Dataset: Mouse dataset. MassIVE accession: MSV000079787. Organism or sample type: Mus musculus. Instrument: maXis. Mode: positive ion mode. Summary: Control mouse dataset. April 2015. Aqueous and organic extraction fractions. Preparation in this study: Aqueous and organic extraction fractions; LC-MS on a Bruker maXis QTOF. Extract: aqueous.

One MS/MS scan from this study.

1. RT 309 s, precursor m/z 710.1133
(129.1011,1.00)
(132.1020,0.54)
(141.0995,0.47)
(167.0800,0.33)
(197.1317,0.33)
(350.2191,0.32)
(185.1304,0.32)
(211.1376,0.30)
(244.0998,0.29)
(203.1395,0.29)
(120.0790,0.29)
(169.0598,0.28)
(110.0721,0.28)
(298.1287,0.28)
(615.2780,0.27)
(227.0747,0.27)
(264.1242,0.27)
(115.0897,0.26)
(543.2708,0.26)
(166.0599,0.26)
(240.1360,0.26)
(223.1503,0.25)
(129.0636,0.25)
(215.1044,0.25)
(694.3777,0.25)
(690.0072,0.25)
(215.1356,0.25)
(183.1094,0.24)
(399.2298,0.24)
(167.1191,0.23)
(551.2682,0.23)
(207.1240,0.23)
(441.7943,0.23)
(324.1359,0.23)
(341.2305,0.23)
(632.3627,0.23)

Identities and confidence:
1 (710.1133): Unknown.
